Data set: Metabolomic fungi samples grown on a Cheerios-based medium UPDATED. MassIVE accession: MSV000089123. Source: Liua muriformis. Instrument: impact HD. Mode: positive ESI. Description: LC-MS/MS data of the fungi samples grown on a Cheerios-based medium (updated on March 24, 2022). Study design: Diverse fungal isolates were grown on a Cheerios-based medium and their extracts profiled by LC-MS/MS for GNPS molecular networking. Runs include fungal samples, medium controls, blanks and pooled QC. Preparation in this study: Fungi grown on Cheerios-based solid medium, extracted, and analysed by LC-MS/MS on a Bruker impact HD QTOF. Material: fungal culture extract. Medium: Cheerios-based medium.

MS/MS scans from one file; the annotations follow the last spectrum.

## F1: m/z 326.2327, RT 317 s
93.0687, 6% = C7H9+
95.0869, 17%
96.0851, 4%
105.0688, 8% = C8H9+
108.0852, 6%
109.0982, 10%
120.0780, 12%
121.1015, 4%
122.0952, 100% = C8H12N+
123.0799, 14% = C8H11O+
125.0229, 4% = C6H5O3+
136.0745, 54% = C8H10NO+
137.0924, 5%
141.0885, 26%
142.0895, 5%
150.0898, 26% = C9H12NO+
154.0873, 10%
168.0999, 25% = C9H14NO2+
178.0868, 4%
186.1113, 5% = C9H16NO3+
196.0956, 15% = C10H14NO3+
214.1076, 7%
## F2: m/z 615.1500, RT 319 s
115.0743, 4% = C6H11O2+
121.0626, 5%
123.0403, 13%
123.0789, 6% = C8H11O+
137.0561, 17%
164.0798, 6% = C8H10N3O+
177.0883, 4%
179.0686, 5% = C10H11O3+
181.0834, 10%
183.0607, 5%
193.0828, 10%
195.0988, 6%
197.0790, 6% = C10H13O4+
209.0779, 12%
245.0391, 4%
253.0989, 6%
253.1410, 5% = C14H21O4+
255.1207, 6%
295.1518, 6% = C17H19N4O+
309.1327, 4%
309.1678, 7%
327.1220, 28%
328.1241, 6%
329.1608, 6% = C22H21N2O+
551.1295, 8%
552.1365, 5%
553.1517, 17% = C23H31BrFN6O4+ loss of C2F2
569.1454, 23% = C24H29BrF3N6O2+ loss of CH2O2
570.1473, 14% = C24H31BrF2N5O4+ loss of CFN
571.1690, 17%
579.1292, 11% = C25H27BrF3N6O2+ loss of 2 H2O
580.1369, 10% = C25H28BrF3N6O2+•
597.1403, 100% = C25H29BrF3N6O3+ loss of H2O
598.1454, 44%
599.1389, 7%
615.1481, 26% = C25H31BrF3N6O4+ precursor
## F3: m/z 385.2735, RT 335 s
83.0483, 67% = C5H7O+
93.0687, 41% = C7H9+
95.0846, 54% = C7H11+
99.0427, 53% = C5H7O2+
105.0680, 63% = C8H9+
107.0839, 72% = C8H11+
109.1007, 29% = C8H13+
119.0844, 76% = C9H11+
121.0996, 55% = C9H13+
123.0397, 28%
123.1149, 85% = C9H15+
125.0583, 74% = C7H9O2+
131.0846, 42% = C10H11+
133.0995, 100% = C10H13+
135.0794, 36% = C9H11O+
135.1153, 52% = C10H15+
143.0846, 26% = C11H11+
145.1000, 76% = C11H13+
147.1155, 78% = C11H15+
149.0947, 42% = C10H13O+
149.1311, 43% = C11H17+
151.0749, 40% = C9H11O2+
157.1013, 34%
159.1160, 45% = C12H15+
161.0942, 98% = C11H13O+
161.1301, 42% = C12H17+
165.0906, 89%
171.1164, 27%
173.1311, 36% = C13H17+
175.1476, 79%
177.0901, 70% = C11H13O2+
179.1060, 58%
187.1468, 41% = C14H19+
189.1632, 85%
201.1617, 33% = C15H21+
255.1188, 30%
## F4: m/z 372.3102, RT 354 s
60.0459, 10%
81.0686, 6% = C6H9+
85.1013, 5% = C6H13+
88.0371, 14%
95.0850, 15% = C7H11+
106.0488, 100% = C3H8NO3+
109.0624, 5%
109.0999, 8% = C8H13+
113.0583, 4% = C6H9O2+
119.0854, 5% = C9H11+
123.0785, 7% = C8H11O+
137.0948, 5% = C9H13O+
137.1296, 6%
164.0826, 4%
308.2926, 8% = C20H38NO+ loss of CH2O2 + H2O
354.3008, 11%
## F5: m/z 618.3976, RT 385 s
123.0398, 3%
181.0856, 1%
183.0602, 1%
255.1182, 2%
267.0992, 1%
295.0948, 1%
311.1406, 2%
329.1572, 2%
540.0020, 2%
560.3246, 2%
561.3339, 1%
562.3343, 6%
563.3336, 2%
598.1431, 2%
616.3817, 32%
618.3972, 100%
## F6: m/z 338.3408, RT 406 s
83.0847, 15% = C6H11+
86.0582, 8%
93.0676, 9%
95.0829, 8%
97.0605, 7%
97.1005, 18% = C7H13+
101.0595, 9%
107.0843, 15% = C8H11+
111.0799, 13% = C7H11O+
111.1141, 8%
113.0600, 12%
114.0915, 12%
121.0619, 7%
121.0992, 24% = C9H13+
123.0789, 21% = C8H11O+
123.1166, 8% = C9H15+
125.0947, 16% = C8H13O+
128.1061, 12% = C7H14NO+
135.1153, 21% = C10H15+
137.0947, 9% = C9H13O+
139.1095, 11% = C9H15O+
149.1311, 15% = C11H17+
163.1462, 12% = C12H19+
173.1333, 8%
181.0867, 9%
183.0609, 23%
193.0828, 9%
205.0821, 11%
209.0773, 31%
223.0885, 9%
249.1487, 7%
256.2619, 100% = C16H34NO+ loss of C6H10
257.2666, 15%
303.3040, 8%
321.3095, 8%
338.3391, 43% = C22H44NO+ precursor

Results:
F1 (326.2327): C18H32NO4+; most likely C18H31NO4 as [M+H]+. No structure assigned.
F2 (615.1500): Formula C25H30BrF3N6O4 ([M+H]+), rings plus double bonds: 12. No structure assigned.
F3 (385.2735): The ion is C25H37O3+.
F4 (372.3102): The ion is C21H42NO4+. Class: Carboxylic acids and derivatives.
F5 (618.3976): Unknown.
F6 (338.3408): The ion is C22H44NO+.
